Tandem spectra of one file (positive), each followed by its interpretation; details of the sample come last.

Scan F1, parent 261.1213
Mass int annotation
51.022 21 C4H3+
53.038 9 C4H5+
55.017 8 C3H3O+
65.037 10
68.048 5 C4H6N+
68.944 5
70.064 60 C4H8N+
77.038 100 C6H5+
78.042 6
79.051 6
91.053 14 C7H7+
107.049 26 C7H7O+
108.050 6
146.056 4
ID: cyclo(tyrosyl-prolyl), O=C1NC(Cc2ccc(O)cc2)C(=O)N2CCCC12 or a close isomer (C14H16N2O3, [M+H]+). Class: Carboxylic acids and derivatives. Confidence 0.91. Elutes at 0.9 min.
Possible structures for C14H16N2O3 [M+H]+ (probability): cyclo(tyrosyl-prolyl), O=C1NC(Cc2ccc(O)cc2)C(=O)N2CCCC12: 0.91 | something else: 0.09

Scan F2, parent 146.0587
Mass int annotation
50.014 23
51.023 100 C4H3+ loss of C5H5NO
52.026 9
53.000 7 C3HO+ loss of C6H7N
62.013 4
63.020 13
64.016 6
64.029 5
65.036 17
66.044 6
74.015 11
77.038 6 C6H5+ loss of C3H3NO
89.037 15 C7H5+ loss of C2H3NO
ID: Ion formula C9H8NO+; adduct and structure open. Confidence 1.00. Elutes at 1.0 min.

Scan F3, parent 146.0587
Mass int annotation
50.016 12
51.022 100 C4H3+ loss of C5H5NO
63.022 37 C5H3+ loss of C4H5NO
64.032 9
65.037 23 C5H5+ loss of C4H3NO
74.017 5
89.038 17 C7H5+ loss of C2H3NO
90.041 6
ID: Ion formula C9H8NO+; adduct and structure open. Confidence 1.00. Elutes at 1.0 min.

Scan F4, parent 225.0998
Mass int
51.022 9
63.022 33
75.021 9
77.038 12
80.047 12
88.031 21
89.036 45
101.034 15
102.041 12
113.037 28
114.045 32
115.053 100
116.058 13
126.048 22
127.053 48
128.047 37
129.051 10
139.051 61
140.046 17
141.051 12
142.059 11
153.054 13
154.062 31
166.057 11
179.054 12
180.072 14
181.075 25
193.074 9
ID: Unknown. Elutes at 1.1 min.

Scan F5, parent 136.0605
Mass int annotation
53.011 45
54.034 12 C3H4N+ loss of C2H2N4
55.029 45 C2H3N2+ loss of C3H3N3
55.934 16
63.021 26
65.012 100 C3HN2+ loss of C2H5N3
66.023 12
67.028 17 C3H3N2+ loss of C2H3N3
76.004 11
77.013 18 C4HN2+ loss of CH5N3
80.047 5
ID: Ion formula C5H6N5+; adduct and structure open. Confidence 1.00. Elutes at 1.1 min.

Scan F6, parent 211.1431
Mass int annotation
57.021 6
58.028 9 C2H4NO+
68.046 21
70.064 100 C4H8N+
71.070 11
78.035 6 C5H4N+
79.032 5
89.038 5 C7H5+
98.045 10
ID: C11H19N2O2+; most likely C11H18N2O2 as [M+H]+. No structure assigned. Class: Carboxylic acids and derivatives. Confidence 0.94. Elutes at 1.1 min.
Possible structures for C11H18N2O2 [M+H]+ (probability): Cyclo(proline-leucine), CC(C)CC1NC(=O)C2CCCN2C1=O: 0.49 | something else: 0.51

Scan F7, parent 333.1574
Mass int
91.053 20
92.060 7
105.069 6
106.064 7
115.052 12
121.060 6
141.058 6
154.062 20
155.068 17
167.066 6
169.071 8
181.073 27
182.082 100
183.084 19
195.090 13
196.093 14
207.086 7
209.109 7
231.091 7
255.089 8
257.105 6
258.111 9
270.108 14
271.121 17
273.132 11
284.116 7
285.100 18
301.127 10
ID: Unknown. Elutes at 1.2 min.

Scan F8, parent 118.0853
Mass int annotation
51.023 43 C4H3+ loss of CH9NO2
55.933 11
58.066 100 C3H8N+ loss of C2H4O2
59.927 21
60.985 11
62.013 15
ID: Ion formula C5H12NO2+; adduct and structure open. Confidence 0.91. Elutes at 1.2 min.

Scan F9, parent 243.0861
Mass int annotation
51.022 17 C4H3+
65.038 6 C5H5+
70.067 4
75.022 5
77.038 100 C6H5+
78.043 9
89.037 10 C7H5+
91.053 17 C7H7+
92.058 4
102.044 6
103.052 11
116.046 10 C3H6N3O2+
156.053 5
ID: Tentative: lumichrome (C12H10N4O2, [M+H]+), c12cc(C)c(C)cc1nc1nc(O)nc(O)c1n2, or a close isomer. (Pteridines and derivatives). Elutes at 1.3 min.

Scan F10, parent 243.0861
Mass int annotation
51.023 13 C4H3+
65.037 8 C5H5+
77.038 100 C6H5+ phenyl
78.045 6
89.040 4
91.053 12 C7H7+
101.037 4 C8H5+
102.033 4 C7H4N+
102.043 6
103.051 7
116.049 10 C8H6N+
117.057 6
129.039 5
ID: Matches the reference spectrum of lumichrome. Formula C12H10N4O2, ion [M+H]+, structure Cc1cc2nc3nc(O)nc(O)c3nc2cc1C. Class: Organoheterocyclic compounds > Pteridines and derivatives. Elutes at 1.3 min.

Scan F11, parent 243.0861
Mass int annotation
51.022 17 C4H3+
65.037 12 C5H5+
70.063 9
75.024 4
77.038 100 C6H5+
78.041 7
89.038 16 C7H5+
91.053 15 C7H7+
102.033 8 C7H4N+
103.054 5 C8H7+
104.047 6
116.046 8 C3H6N3O2+
ID: Tentative: lumichrome (C12H10N4O2, [M+H]+), Oc1nc(O)c2nc3cc(C)c(C)cc3nc2n1, or a close isomer. Class: Organoheterocyclic compounds > Pteridines and derivatives. Elutes at 1.3 min.

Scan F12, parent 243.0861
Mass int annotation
51.022 23 C4H3+
58.065 4
65.035 9
70.066 7
77.037 100 C6H5+
78.045 10
80.048 7
89.033 8
91.053 9 C7H7+
101.037 4
102.043 6
103.055 23 C8H7+
104.045 16
127.055 5
ID: Formula C12H10N4O2, ion [M+H]+. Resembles lumichrome (Cc1cc2nc3nc(O)nc(O)c3nc2cc1C) but not peak for peak; possibly an isomer. Compound class: Organoheterocyclic compounds > Pteridines and derivatives. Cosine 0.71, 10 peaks. Elutes at 1.3 min.

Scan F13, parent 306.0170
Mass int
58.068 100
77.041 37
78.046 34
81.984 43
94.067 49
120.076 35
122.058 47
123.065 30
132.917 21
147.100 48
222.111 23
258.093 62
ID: No annotation. Elutes at 1.5 min.

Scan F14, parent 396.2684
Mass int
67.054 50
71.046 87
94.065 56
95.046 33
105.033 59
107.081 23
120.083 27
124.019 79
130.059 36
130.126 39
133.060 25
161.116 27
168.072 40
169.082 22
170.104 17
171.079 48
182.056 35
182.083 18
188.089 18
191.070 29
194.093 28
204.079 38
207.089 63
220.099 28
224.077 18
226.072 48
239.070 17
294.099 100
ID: Not annotated. Elutes at 1.6 min.

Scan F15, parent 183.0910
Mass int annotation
51.022 71 C4H3+
53.039 18 C4H5+
54.033 18 C3H4N+
63.023 100 C5H3+
64.020 19
65.037 39 C5H5+
74.014 43
77.039 34 C6H5+
78.037 13
80.048 8 C5H6N+
87.022 17
88.029 22
89.037 47 C7H5+ loss of C5H6N2
90.040 11
99.020 7
101.036 18
103.048 15
105.042 26
113.037 55 C9H5+ loss of C3H6N2
115.050 18
127.050 21
128.051 26
137.037 18
139.051 28
140.049 23 C10H6N+ loss of C2H5N
153.057 10
154.059 38
166.065 11 C12H8N+ loss of NH3
ID: C12H11N2+; most likely C12H10N2 as [M+H]+. No structure assigned. Confidence 0.97. Elutes at 1.7 min.
Possible structures for C12H10N2 [M+H]+ (probability): 5,10-dihydrophenazine, c1ccc2c(c1)Nc1ccccc1N2: 0.07 | 9H-carbazol-3-amine, Nc1ccc2[nH]c3ccccc3c2c1: 0.05 | something else: 0.88

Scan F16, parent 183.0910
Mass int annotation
51.022 51 C4H3+
54.030 21
62.011 42
63.022 100 C5H3+
65.040 23 C5H5+
75.022 57
77.037 94 C6H5+
78.031 35
87.021 44
89.040 33
90.039 41
99.008 23
100.018 20
102.046 38
105.047 24
113.037 36
114.028 31
114.038 20
115.053 43 C9H7+ loss of C3H4N2
126.046 36
127.054 77 C10H7+ loss of C2H4N2
128.043 24
138.044 16
139.033 17
139.053 61 C11H7+ loss of CH4N2
140.053 24
154.064 21 C11H8N+ loss of CH3N
156.079 38 C11H10N+ loss of HCN
ID: C12H11N2+; most likely C12H10N2 as [M+H]+. No structure assigned. Confidence 0.95. Elutes at 1.7 min.
Possible structures for C12H10N2 [M+H]+ (probability): 5,10-dihydrophenazine, c1ccc2c(c1)Nc1ccccc1N2: 0.07 | 9H-carbazol-3-amine, Nc1ccc2[nH]c3ccccc3c2c1: 0.05 | something else: 0.88

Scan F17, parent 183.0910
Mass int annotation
51.022 62 C4H3+
52.031 32
53.037 34 C4H5+
63.022 100 C5H3+
65.038 35 C5H5+
67.040 12
74.015 31
75.021 32
77.037 88 C6H5+
78.035 29 C5H4N+
79.038 13
80.047 51
88.028 19
89.038 67 C7H5+ loss of C5H6N2
90.041 27
101.036 33
113.041 29
114.042 13
115.049 12
116.052 11
124.037 14
126.033 17
127.054 58 C10H7+ loss of C2H4N2
129.051 24
137.039 11
139.055 39 C11H7+ loss of CH4N2
140.047 33
141.051 12
ID: C12H11N2+; most likely C12H10N2 as [M+H]+. No structure assigned. Confidence 0.95. Elutes at 1.7 min.
Possible structures for C12H10N2 [M+H]+ (probability): 5,10-dihydrophenazine, c1ccc2c(c1)Nc1ccccc1N2: 0.07 | 9H-carbazol-3-amine, Nc1ccc2[nH]c3ccccc3c2c1: 0.05 | something else: 0.88

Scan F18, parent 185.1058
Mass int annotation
51.022 60 C4H3+
52.028 12
53.038 65 C4H5+
54.035 35 C3H4N+
63.022 28 C5H3+
64.031 13
65.038 67 C5H5+
66.033 11 C4H4N+
66.045 56
67.047 13
76.029 17
77.037 22 C6H5+
78.039 10
80.048 100 C5H6N+
81.032 7
81.055 37
88.030 8
89.037 18
90.036 7
92.049 13 C6H6N+ loss of C6H7N
102.032 9 C7H4N+ loss of C5H9N
113.038 12 C9H5+ loss of C3H8N2
114.045 7
132.066 7
139.053 27 C11H7+ loss of CH6N2
140.050 20 C10H6N+ loss of C2H7N
166.060 13
167.067 7
ID: C12H13N2+; most likely C12H12N2 as [M+H]+. No structure assigned. Confidence 0.97. Elutes at 1.8 min.

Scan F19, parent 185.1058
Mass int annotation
50.015 10
51.022 56 C4H3+
52.017 9 C3H2N+
52.032 8
53.038 98 C4H5+
54.040 13
63.021 17
65.039 48 C5H5+
66.005 7
66.045 24
77.039 28 C6H5+
78.032 15 C5H4N+
79.034 11
80.048 100 C5H6N+
81.051 19
87.026 6
88.027 15
89.037 30 C7H5+ loss of C5H8N2
90.043 14
92.048 8 C6H6N+ loss of C6H7N
93.056 21
101.037 5 C8H5+ loss of C4H8N2
103.037 9
105.042 9
113.039 11 C9H5+ loss of C3H8N2
114.039 5
139.055 38 C11H7+ loss of CH6N2
140.047 15
ID: C12H13N2+; most likely C12H12N2 as [M+H]+. No structure assigned. Confidence 0.98. Elutes at 1.8 min.

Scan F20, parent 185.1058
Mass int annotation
50.016 9
51.022 58 C4H3+
53.037 31 C4H5+
54.033 10 C3H4N+
54.041 19
63.022 25 C5H3+
65.037 50 C5H5+
66.046 31
74.014 20
75.021 9
77.036 22
78.031 8
78.044 9
80.049 100 C5H6N+
81.055 8
89.036 12
91.037 8
92.045 14
93.059 11
101.037 11 C8H5+ loss of C4H8N2
102.042 8
107.056 9
108.067 11
113.038 9 C9H5+ loss of C3H8N2
117.055 11
127.056 7
139.050 32
140.048 25 C10H6N+ loss of C2H7N
ID: C12H13N2+; most likely C12H12N2 as [M+H]+. No structure assigned. Confidence 0.97. Elutes at 1.8 min.

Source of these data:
Organism or sample type: Antarctic bacteria
Acquired on: Agilent QTOF
Preparation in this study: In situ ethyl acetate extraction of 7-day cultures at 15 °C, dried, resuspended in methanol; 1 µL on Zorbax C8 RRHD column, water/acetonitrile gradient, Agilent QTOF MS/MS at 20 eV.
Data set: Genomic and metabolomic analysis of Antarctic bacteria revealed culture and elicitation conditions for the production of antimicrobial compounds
